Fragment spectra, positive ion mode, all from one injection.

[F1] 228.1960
dominant, >33%: m/z 81.0701 [C6H9+ (loss of C7H17NO2)]	83.0857 [C6H11+ (loss of C7H15NO2)]	95.0856 [C7H11+ (loss of C6H15NO2)]	109.1014 [C8H13+ (loss of C5H13NO2)]	175.1485 [C13H19+ (loss of 2 H2O + NH3)]
intermediate, 8-33%: m/z 67.0546 [C5H7+ (loss of C8H19NO2)]	69.0703 [C5H9+ (loss of C8H17NO2)]	97.1014 [C7H13+ (loss of C6H13NO2)]	133.1016 [C10H13+ (loss of C3H13NO2)]	193.1593 [C13H21O+ (loss of H2O + NH3)]
What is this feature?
Ion formula C13H26NO2+; adduct and structure open. Likely class: Fatty Acyls. Confidence 1.00. Retention time: 422 s.

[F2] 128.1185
dominant, >33%: m/z 70.0655 [C4H8N+ (loss of C2H6N2)]	85.0762 [C4H9N2+ (loss of C2H5N)]	111.0919 [C6H11N2+ (loss of NH3)]
intermediate, 8-33%: m/z 59.0609 [C2H7N2+ (loss of C4H7N)]	60.0449	83.0606 [C4H7N2+ (loss of C2H7N)]	128.1186 [C6H14N3+ precursor]
minor, <8%: m/z 72.0811	86.0601	112.0952
Which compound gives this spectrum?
Ion formula C6H14N3+; adduct and structure open. Confidence 1.00. Retention time: 424 s.
Possible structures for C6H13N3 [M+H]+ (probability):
- 2-(2-methyl-4,5-dihydroimidazol-1-yl)ethanamine, CC1=NCCN1CCN, p=0.10
- not listed, p=0.90

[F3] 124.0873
dominant, >33%: m/z 124.0873 [C6H10N3+ precursor]
intermediate, 8-33%: m/z 83.0606 [C4H7N2+ (loss of C2H3N)]
minor, <8%: m/z 54.0344 [C3H4N+ (loss of C3H6N2)]	56.0501 [C3H6N+ (loss of C3H4N2)]	68.0499 [C4H6N+ (loss of C2H4N2)]	81.0450 [C4H5N2+ (loss of C2H5N)]	82.0528	84.0446	97.0761 [C5H9N2+ (loss of HCN)]	107.0606 [C6H7N2+ (loss of NH3)]
What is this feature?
Ion formula C6H10N3+; adduct and structure open. Confidence 1.00. Retention time: 425 s.

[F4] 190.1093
dominant, >33%: m/z 95.0857	148.0873 [C8H10N3+ (loss of CH2N2)]	149.0826 [C7H9N4+ (loss of C2H3N)]	190.1092 [C9H12N5+ precursor]
intermediate, 8-33%: m/z 67.0295 [C3H3N2+ (loss of C6H9N3)]	107.0606 [C6H7N2+ (loss of C3H5N3)]	108.9045	119.0495	135.1173	173.1330
Annotation?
Ion formula C9H12N5+; adduct and structure open. Confidence 0.96. Retention time: 425 s.

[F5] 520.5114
dominant, >33%: m/z 264.2688 [C18H34N+]
intermediate, 8-33%: m/z 252.2691 [C17H34N+]	265.2725
minor, <8%: m/z 81.0702	82.0653	91.8877	91.8903	95.0858	135.1170	282.2794 [C18H36NO+]
Which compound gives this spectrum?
[M+H-H2O]+ of Cer 18:1;O2/16:0, C34H67NO3 (rule-based lipid annotation). Retention time: 426 s.

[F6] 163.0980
dominant, >33%: m/z 81.0450 [C4H5N2+ (loss of C4H6N2)]	82.0528	122.0716 [C6H8N3+ (loss of C2H3N)]	123.0793 [C6H9N3+•]	136.0875 [C7H10N3+ (loss of HCN)]	163.0980 [C8H11N4+ precursor]
intermediate, 8-33%: m/z 54.0344 [C3H4N+ (loss of C5H7N3)]	95.0605 [C5H7N2+ (loss of C3H4N2)]	97.0762 [C5H9N2+ (loss of C3H2N2)]	140.0824
Which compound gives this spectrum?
Ion formula C8H11N4+; adduct and structure open. Confidence 1.00. Retention time: 427 s.

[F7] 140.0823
dominant, >33%: m/z 74.0968	98.0714 [C4H8N3+ (loss of C2H2O)]	122.0716 [C6H8N3+ (loss of H2O)]	140.0824 [C6H10N3O+ precursor]
intermediate, 8-33%: m/z 58.0293 [C2H4NO+ (loss of C4H6N2)]	59.0609 [C2H7N2+ (loss of C4H3NO)]	98.0966	99.0554 [C4H7N2O+ (loss of C2H3N)]	99.0918	116.9721
What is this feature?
Likely formula C6H9N3O ([M+H]+, ion C6H10N3O+). Confidence 0.91. Retention time: 427 s.

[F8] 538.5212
dominant, >33%: m/z 264.2688 [C18H34N+]
intermediate, 8-33%: m/z 252.2688 [C17H34N+]	265.2722	282.2795 [C18H36NO+]
minor, <8%: m/z 82.0653 [C5H8N+]	95.0857	268.2635	270.2794 [C17H36NO+]	520.5102 [C34H66NO2+ (loss of H2O)]	521.5143
What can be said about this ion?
ceramide; Cer 18:1;O2/16:0; C34H67NO3; [M+H]+. Retention time: 428 s.

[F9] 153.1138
dominant, >33%: m/z 111.0919 [C6H11N2+ (loss of CH2N2)]	112.0871 [C5H10N3+ (loss of C2H3N)]	153.1138 [C7H13N4+ precursor]
intermediate, 8-33%: m/z 70.0655 [C4H8N+ (loss of C3H5N3)]	85.0762 [C4H9N2+ (loss of C3H4N2)]	95.0605 [C5H7N2+ (loss of C2H6N2)]	109.0762 [C6H9N2+ (loss of CH4N2)]	110.0715 [C5H8N3+ (loss of C2H5N)]	111.0793	136.0874 [C7H10N3+ (loss of NH3)]
Identity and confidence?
Ion formula C7H13N4+; adduct and structure open. Confidence 1.00. Retention time: 429 s.

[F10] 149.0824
dominant, >33%: m/z 67.0295 [C3H3N2+ (loss of C4H6N2)]
intermediate, 8-33%: m/z 107.0606 [C6H7N2+ (loss of CH2N2)]	108.0558 [C5H6N3+ (loss of C2H3N)]	108.0684 [C6H8N2+•]	109.0763 [C6H9N2+ (loss of CN2)]	122.0716 [C6H8N3+ (loss of HCN)]	149.0825 [C7H9N4+ precursor]
minor, <8%: m/z 66.0342 [C4H4N+ (loss of C3H5N3)]	109.0636	111.0794
What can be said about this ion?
Ion formula C7H9N4+; adduct and structure open. Confidence 1.00. Retention time: 430 s.

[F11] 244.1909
dominant, >33%: m/z 226.1804 [C13H24NO2+ (loss of H2O)]
intermediate, 8-33%: m/z 81.0701 [C6H9+ (loss of C7H17NO3)]	83.0857 [C6H11+ (loss of C7H15NO3)]	95.0856 [C7H11+ (loss of C6H15NO3)]	97.1013 [C7H13+ (loss of C6H13NO3)]	121.1014 [C9H13+ (loss of C4H13NO3)]	163.1483 [C12H19+ (loss of CH7NO3)]	180.1750 [C12H22N+ (loss of CH2O2 + H2O)]	181.1590 [C12H21O+ (loss of CH5NO2)]	227.1838
Best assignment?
Likely formula C13H25NO3 ([M+H]+, ion C13H26NO3+). Confidence 0.96. Retention time: 431 s.
Possible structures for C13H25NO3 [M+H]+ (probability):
- 13-amino-13-oxotridecanoic acid, NC(=O)CCCCCCCCCCCC(=O)O (in silico), p=0.21
- not listed, p=0.79

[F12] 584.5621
dominant, >33%: m/z 60.0449 [C2H6NO+]	67.0547 [C5H7+]	69.0703 [C5H9+]	81.0701 [C6H9+]	95.0857 [C7H11+]	109.1014 [C8H13+]	252.2688 [C17H34N+]	280.3000 [C19H38N+]	298.3107 [C19H40NO+]	566.5513 [C36H72NO3+ (loss of H2O)]
Which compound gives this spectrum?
Likely formula C36H73NO4 ([M+H]+, ion C36H74NO4+). Likely class: Sphingolipids. Confidence 0.95. Retention time: 431 s.

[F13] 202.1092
dominant, >33%: m/z 128.1437	161.0825 [C8H9N4+ (loss of C2H3N)]	202.1093 [C10H12N5+ precursor]
intermediate, 8-33%: m/z 93.0448 [C5H5N2+ (loss of C5H7N3)]	120.0560 [C6H6N3+ (loss of C4H6N2)]	162.9071	179.0932
minor, <8%: m/z 79.0293 [C4H3N2+ (loss of C6H9N3)]	122.0717 [C6H8N3+ (loss of C4H4N2)]	129.1473
Identity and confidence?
Ion formula C10H12N5+; adduct and structure open. Confidence 0.98. Retention time: 433 s.

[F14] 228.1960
dominant, >33%: m/z 81.0701 [C6H9+ (loss of C7H17NO2)]	83.0857 [C6H11+ (loss of C7H15NO2)]	95.0856 [C7H11+ (loss of C6H15NO2)]	109.1014 [C8H13+ (loss of C5H13NO2)]	175.1485 [C13H19+ (loss of 2 H2O + NH3)]
intermediate, 8-33%: m/z 67.0546 [C5H7+ (loss of C8H19NO2)]	69.0702 [C5H9+ (loss of C8H17NO2)]	97.1013 [C7H13+ (loss of C6H13NO2)]	133.1016 [C10H13+ (loss of C3H13NO2)]	193.1594 [C13H21O+ (loss of H2O + NH3)]
Annotation?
Ion formula C13H26NO2+; adduct and structure open. Confidence 1.00. Retention time: 433 s.

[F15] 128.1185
dominant, >33%: m/z 70.0655 [C4H8N+ (loss of C2H6N2)]	85.0762 [C4H9N2+ (loss of C2H5N)]	111.0919 [C6H11N2+ (loss of NH3)]
intermediate, 8-33%: m/z 59.0609 [C2H7N2+ (loss of C4H7N)]	60.0449	128.1186 [C6H14N3+ precursor]
minor, <8%: m/z 72.0811	83.0606 [C4H7N2+ (loss of C2H7N)]	87.0918	112.0953
Identity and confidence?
Ion formula C6H14N3+; adduct and structure open. Confidence 1.00. Retention time: 435 s.
Possible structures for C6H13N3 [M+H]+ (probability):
- 2-(2-methyl-4,5-dihydroimidazol-1-yl)ethanamine, CC1=NCCN1CCN, p=0.10
- not listed, p=0.90

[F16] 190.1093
dominant, >33%: m/z 67.0295 [C3H3N2+ (loss of C6H9N3)]	148.0872 [C8H10N3+ (loss of CH2N2)]	149.0824 [C7H9N4+ (loss of C2H3N)]	190.1095 [C9H12N5+ precursor]
intermediate, 8-33%: m/z 80.0497 [C5H6N+ (loss of C4H6N4)]	107.0605 [C6H7N2+ (loss of C3H5N3)]	108.0556 [C5H6N3+ (loss of C4H6N2)]	110.0715 [C5H8N3+ (loss of C4H4N2)]	150.0905 [C7H10N4+•]	163.0979 [C8H11N4+ (loss of HCN)]
Annotation?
Ion formula C9H12N5+; adduct and structure open. Confidence 0.99. Retention time: 436 s.

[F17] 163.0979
dominant, >33%: m/z 54.0344 [C3H4N+ (loss of C5H7N3)]	81.0450 [C4H5N2+ (loss of C4H6N2)]	82.0527	122.0715 [C6H8N3+ (loss of C2H3N)]	123.0793 [C6H9N3+•]	163.0980 [C8H11N4+ precursor]
intermediate, 8-33%: m/z 97.0762 [C5H9N2+ (loss of C3H2N2)]	121.0636 [C6H7N3+•]	136.0874 [C7H10N3+ (loss of HCN)]	140.0823
Which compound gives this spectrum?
Ion formula C8H11N4+; adduct and structure open. Confidence 1.00. Retention time: 438 s.

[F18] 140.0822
dominant, >33%: m/z 98.0714 [C4H8N3+ (loss of C2H2O)]	122.0715 [C6H8N3+ (loss of H2O)]	140.0822 [C6H10N3O+ precursor]
intermediate, 8-33%: m/z 58.0292 [C2H4NO+ (loss of C4H6N2)]	74.0967	95.0604 [C5H7N2+ (loss of CH3NO)]	99.0554 [C4H7N2O+ (loss of C2H3N)]	116.9721
minor, <8%: m/z 71.0607 [C3H7N2+ (loss of C3H3NO)]	97.0761 [C5H9N2+ (loss of HNCO)]
What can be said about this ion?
Likely formula C6H9N3O ([M+H]+, ion C6H10N3O+). Confidence 0.95. Retention time: 438 s.

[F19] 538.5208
dominant, >33%: m/z 264.2687 [C18H34N+]
intermediate, 8-33%: m/z 252.2687 [C17H34N+]	265.2722	282.2792 [C18H36NO+]
minor, <8%: m/z 81.0700	82.0653 [C5H8N+]	95.0856	253.2720	283.2828	520.5103
Annotation?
Fragments are those of a ceramide. Mass fits Cer 18:1;O2/16:0, C34H67NO3, as [M+H]+. Retention time: 439 s.

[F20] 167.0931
dominant, >33%: m/z 125.0825 [C5H9N4+ (loss of C2H2O)]
intermediate, 8-33%: m/z 124.0872 [C6H10N3+ (loss of HNCO)]	167.0930 [C7H11N4O+ precursor]
minor, <8%: m/z 59.0609 [C2H7N2+ (loss of C5H4N2O)]	83.0606	109.0762 [C6H9N2+ (loss of CH2N2O)]	111.0919	126.0858	126.1029	150.1029
Which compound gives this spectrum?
Ion formula C7H11N4O+; adduct and structure open. Confidence 0.98. Retention time: 442 s.

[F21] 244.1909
dominant, >33%: m/z 226.1803 [C13H24NO2+ (loss of H2O)]
intermediate, 8-33%: m/z 81.0701 [C6H9+ (loss of C7H17NO3)]	83.0857 [C6H11+ (loss of C7H15NO3)]	95.0856 [C7H11+ (loss of C6H15NO3)]	107.0857 [C8H11+ (loss of C5H15NO3)]	121.1015 [C9H13+ (loss of C4H13NO3)]	163.1482 [C12H19+ (loss of CH7NO3)]	180.1750 [C12H22N+ (loss of CH2O2 + H2O)]	181.1590 [C12H21O+ (loss of CH5NO2)]	227.1837
What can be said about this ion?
Likely formula C13H25NO3 ([M+H]+, ion C13H26NO3+). Likely class: Fatty Acyls. Confidence 0.96. Retention time: 442 s.
Possible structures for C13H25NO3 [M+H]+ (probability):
- 13-amino-13-oxotridecanoic acid, NC(=O)CCCCCCCCCCCC(=O)O (in silico), p=0.21
- not listed, p=0.79

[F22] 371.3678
dominant, >33%: m/z 81.0701 [C6H9+]	95.0857 [C7H11+]	109.1015 [C8H13+]	121.1014 [C9H13+]	135.1172 [C10H15+]	149.1327 [C11H17+]
intermediate, 8-33%: m/z 83.0857 [C6H11+]	97.1012 [C7H13+]	123.1171 [C9H15+]	163.1485 [C12H19+]
What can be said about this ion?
Ion formula C27H47+; adduct and structure open. Confidence 1.00. Retention time: 443 s.

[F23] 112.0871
dominant, >33%: m/z 70.0655 [C4H8N+ (loss of CH2N2)]	83.0606 [C4H7N2+ (loss of CH3N)]	112.0871 [C5H10N3+ precursor]
intermediate, 8-33%: m/z 54.0344 [C3H4N+ (loss of C2H6N2)]	71.0607 [C3H7N2+ (loss of C2H3N)]	85.0762 [C4H9N2+ (loss of HCN)]	95.0604 [C5H7N2+ (loss of NH3)]	96.0808
minor, <8%: m/z 68.0499 [C4H6N+ (loss of CH4N2)]	110.0715
Best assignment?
Ion formula C5H10N3+; adduct and structure open. Confidence 1.00. Retention time: 443 s.

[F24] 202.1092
dominant, >33%: m/z 161.0824 [C8H9N4+ (loss of C2H3N)]	202.1093 [C10H12N5+ precursor]
intermediate, 8-33%: m/z 93.0448 [C5H5N2+ (loss of C5H7N3)]	120.0559 [C6H6N3+ (loss of C4H6N2)]	128.1437	134.0716 [C7H8N3+ (loss of C3H4N2)]	179.0931
minor, <8%: m/z 79.0293 [C4H3N2+ (loss of C6H9N3)]	121.0638	136.0874 [C7H10N3+ (loss of C3H2N2)]
Identity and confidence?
Ion formula C10H12N5+; adduct and structure open. Confidence 0.99. Retention time: 444 s.

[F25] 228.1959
dominant, >33%: m/z 81.0701 [C6H9+ (loss of C7H17NO2)]	83.0857 [C6H11+ (loss of C7H15NO2)]	95.0856 [C7H11+ (loss of C6H15NO2)]	109.1014 [C8H13+ (loss of C5H13NO2)]	175.1485 [C13H19+ (loss of 2 H2O + NH3)]
intermediate, 8-33%: m/z 67.0546 [C5H7+ (loss of C8H19NO2)]	69.0703 [C5H9+ (loss of C8H17NO2)]	97.1013 [C7H13+ (loss of C6H13NO2)]	188.1062	193.1593 [C13H21O+ (loss of H2O + NH3)]
What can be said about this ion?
Ion formula C13H26NO2+; adduct and structure open. Confidence 1.00. Retention time: 445 s.

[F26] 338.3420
dominant, >33%: m/z 256.2637 [C16H34NO+ (loss of C6H10)]	338.3420 [C22H44NO+ precursor]
intermediate, 8-33%: m/z 57.0704 [C4H9+]	69.0703 [C5H9+]	83.0858 [C6H11+]	95.0855 [C7H11+]	97.1013 [C7H13+]	121.1014 [C9H13+]	257.2676
minor, <8%: m/z 109.1014 [C8H13+]
Which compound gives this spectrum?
Likely formula C22H43NO ([M+H]+, ion C22H44NO+). Confidence 0.91. Retention time: 445 s.
Possible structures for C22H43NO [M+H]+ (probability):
- N-cyclohexylhexadecanamide, CCCCCCCCCCCCCCCC(=O)NC1CCCCC1, p=0.18
- not listed, p=0.82

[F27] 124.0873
dominant, >33%: m/z 124.0873 [C6H10N3+ precursor]
intermediate, 8-33%: m/z 81.0449 [C4H5N2+ (loss of C2H5N)]	82.0527	83.0605 [C4H7N2+ (loss of C2H3N)]
minor, <8%: m/z 54.0344 [C3H4N+ (loss of C3H6N2)]	56.0500 [C3H6N+ (loss of C3H4N2)]	68.0498 [C4H6N+ (loss of C2H4N2)]	84.0445	96.0683	107.0606 [C6H7N2+ (loss of NH3)]
What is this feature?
Ion formula C6H10N3+; adduct and structure open. Confidence 1.00. Retention time: 445 s.

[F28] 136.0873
dominant, >33%: m/z 95.0605 [C5H7N2+ (loss of C2H3N)]	109.0762 [C6H9N2+ (loss of HCN)]	136.0874 [C7H10N3+ precursor]
intermediate, 8-33%: m/z 55.0422	68.0498 [C4H6N+ (loss of C3H4N2)]	93.0449 [C5H5N2+ (loss of C2H5N)]	96.0557 [C4H6N3+ (loss of C3H4)]	96.0683	111.0555	134.0716
Best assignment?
Ion formula C7H10N3+; adduct and structure open. Confidence 0.94. Retention time: 446 s.

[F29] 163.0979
dominant, >33%: m/z 54.0344 [C3H4N+ (loss of C5H7N3)]	81.0450 [C4H5N2+ (loss of C4H6N2)]	82.0528	122.0716 [C6H8N3+ (loss of C2H3N)]	123.0793 [C6H9N3+•]	163.0980 [C8H11N4+ precursor]
intermediate, 8-33%: m/z 97.0762 [C5H9N2+ (loss of C3H2N2)]	121.0637	136.0874 [C7H10N3+ (loss of HCN)]	140.0823
Identity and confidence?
Ion formula C8H11N4+; adduct and structure open. Confidence 1.00. Retention time: 448 s.

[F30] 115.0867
dominant, >33%: m/z 56.0500 [C3H6N+ (loss of C2H5NO)]	70.0655 [C4H8N+ (loss of CH3NO)]	72.0811 [C4H10N+ (loss of HNCO)]	73.0763 [C3H9N2+ (loss of C2H2O)]	97.0762 [C5H9N2+ (loss of H2O)]	98.0966
intermediate, 8-33%: m/z 59.0609 [C2H7N2+ (loss of C3H4O)]	74.0603 [C3H8NO+ (loss of C2H3N)]	84.0639	115.0869 [C5H11N2O+ precursor]
Annotation?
Likely formula C5H10N2O ([M+H]+, ion C5H11N2O+). Confidence 0.91. Retention time: 450 s.

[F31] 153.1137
dominant, >33%: m/z 110.0715 [C5H8N3+ (loss of C2H5N)]	111.0793	111.0919 [C6H11N2+ (loss of CH2N2)]	112.0871 [C5H10N3+ (loss of C2H3N)]	136.0874 [C7H10N3+ (loss of NH3)]	153.1137 [C7H13N4+ precursor]
intermediate, 8-33%: m/z 70.0655 [C4H8N+ (loss of C3H5N3)]	71.0607 [C3H7N2+ (loss of C4H6N2)]	85.0762 [C4H9N2+ (loss of C3H4N2)]	95.0605 [C5H7N2+ (loss of C2H6N2)]
Identity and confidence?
Ion formula C7H13N4+; adduct and structure open. Confidence 0.98. Retention time: 451 s.

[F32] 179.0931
dominant, >33%: m/z 137.0827 [C6H9N4+ (loss of C2H2O)]
intermediate, 8-33%: m/z 95.0605 [C5H7N2+ (loss of C3H4N2O)]	136.0874 [C7H10N3+ (loss of HNCO)]	179.0932 [C8H11N4O+ precursor]
minor, <8%: m/z 97.0762 [C5H9N2+ (loss of C3H2N2O)]	110.0715 [C5H8N3+ (loss of C3H3NO)]	135.1172	138.0859	138.1031	161.0824 [C8H9N4+ (loss of H2O)]
Identity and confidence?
Ion formula C8H11N4O+; adduct and structure open. Confidence 0.96. Retention time: 452 s.

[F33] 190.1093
dominant, >33%: m/z 67.0295 [C3H3N2+ (loss of C6H9N3)]	149.0825 [C7H9N4+ (loss of C2H3N)]
intermediate, 8-33%: m/z 80.0497 [C5H6N+ (loss of C4H6N4)]	107.0606 [C6H7N2+ (loss of C3H5N3)]	108.0558 [C5H6N3+ (loss of C4H6N2)]	148.0873 [C8H10N3+ (loss of CH2N2)]	190.1093 [C9H12N5+ precursor]
minor, <8%: m/z 95.0856	124.0874 [C6H10N3+ (loss of C3H2N2)]	173.0826 [C9H9N4+ (loss of NH3)]
Best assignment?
Ion formula C9H12N5+; adduct and structure open. Confidence 0.99. Retention time: 452 s.

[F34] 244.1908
dominant, >33%: m/z 226.1804 [C13H24NO2+ (loss of H2O)]
intermediate, 8-33%: m/z 81.0701 [C6H9+ (loss of C7H17NO3)]	83.0857 [C6H11+ (loss of C7H15NO3)]	95.0856 [C7H11+ (loss of C6H15NO3)]	121.1014 [C9H13+ (loss of C4H13NO3)]	135.1173 [C10H15+ (loss of C3H11NO3)]	149.1327 [C11H17+ (loss of C2H9NO3)]	163.1483 [C12H19+ (loss of CH7NO3)]	180.1750 [C12H22N+ (loss of CH2O2 + H2O)]	227.1838
Annotation?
Likely formula C13H25NO3 ([M+H]+, ion C13H26NO3+). Confidence 0.95. Retention time: 452 s.
Possible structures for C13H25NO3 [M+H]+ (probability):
- 13-amino-13-oxotridecanoic acid, NC(=O)CCCCCCCCCCCC(=O)O (in silico), p=0.21
- not listed, p=0.79

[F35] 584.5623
dominant, >33%: m/z 60.0449 [C2H6NO+]	81.0701 [C6H9+]	95.0856 [C7H11+]	109.1015 [C8H13+]	280.2999 [C19H38N+]	298.3106 [C19H40NO+]	299.1396	566.5511 [C36H72NO3+ (loss of H2O)]
intermediate, 8-33%: m/z 83.0857 [C6H11+]	567.5537
Annotation?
Likely formula C36H73NO4 ([M+H]+, ion C36H74NO4+). Confidence 0.96. Retention time: 453 s.

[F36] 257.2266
dominant, >33%: m/z 161.1327 [C12H17+ (loss of C7H12)]	257.2266 [C19H29+ precursor]
intermediate, 8-33%: m/z 81.0701 [C6H9+ (loss of C13H20)]	95.0856 [C7H11+ (loss of C12H18)]	109.1014 [C8H13+ (loss of C11H16)]	121.1016 [C9H13+ (loss of C10H16)]	135.1172 [C10H15+ (loss of C9H14)]	147.1172 [C11H15+ (loss of C8H14)]	149.1329 [C11H17+ (loss of C8H12)]	175.1484 [C13H19+ (loss of C6H10)]
Identity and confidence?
Ion formula C19H29+; adduct and structure open. Likely class: Steroids and steroid derivatives. Confidence 1.00. Retention time: 453 s.
Possible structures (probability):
- Androstane-3,17-diol, CC12CCC3C(CCC4CC(O)CCC43C)C1CCC2O as [M+H-2H2O]+, p=0.34
- Androstenol, CC12C=CCC1C1CCC3CC(O)CCC3(C)C1CC2 as [M+H-H2O]+, p=0.11
- CC12CCCC=C1CCC1C2CCC2(C)C(O)CCC12 as [M+H-H2O]+, p=0.07
- CC12CCCCC1CCC1C2CC(O)C2(C)C(O)CCC12 as [M+H-2H2O]+, p=0.04
- CC12CCCC1C1CCC3CC(O)CCC3(C)C1C(O)C2 as [M+H-2H2O]+, p=0.03
- not listed, p=0.41

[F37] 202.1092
dominant, >33%: m/z 161.0823 [C8H9N4+ (loss of C2H3N)]	202.1093 [C10H12N5+ precursor]
intermediate, 8-33%: m/z 79.0293 [C4H3N2+ (loss of C6H9N3)]	93.0448 [C5H5N2+ (loss of C5H7N3)]	120.0559 [C6H6N3+ (loss of C4H6N2)]	179.0931
minor, <8%: m/z 121.0637	128.1437	134.0717 [C7H8N3+ (loss of C3H4N2)]	162.0856
What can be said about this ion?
Ion formula C10H12N5+; adduct and structure open. Confidence 0.99. Retention time: 454 s.

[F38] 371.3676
dominant, >33%: m/z 81.0701 [C6H9+]	95.0856 [C7H11+]	97.1014 [C7H13+]	109.1014 [C8H13+]	121.1014 [C9H13+]	123.1171 [C9H15+]	135.1172 [C10H15+]	149.1327 [C11H17+]	371.3684 [C27H47+ precursor]
intermediate, 8-33%: m/z 83.0857 [C6H11+]
Identity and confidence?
Ion formula C27H47+; adduct and structure open. Likely class: Steroids and steroid derivatives. Confidence 1.00. Retention time: 454 s.

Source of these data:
Sample origin: Homo sapiens
MS platform: Q Exactive
Preparation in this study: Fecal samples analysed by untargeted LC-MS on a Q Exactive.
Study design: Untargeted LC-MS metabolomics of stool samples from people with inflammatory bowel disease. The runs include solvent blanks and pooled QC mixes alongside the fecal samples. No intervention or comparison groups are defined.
Clinical group: inflammatory bowel disease
Material: feces
Study: IBD Stool Samples Metabolomics
Tags: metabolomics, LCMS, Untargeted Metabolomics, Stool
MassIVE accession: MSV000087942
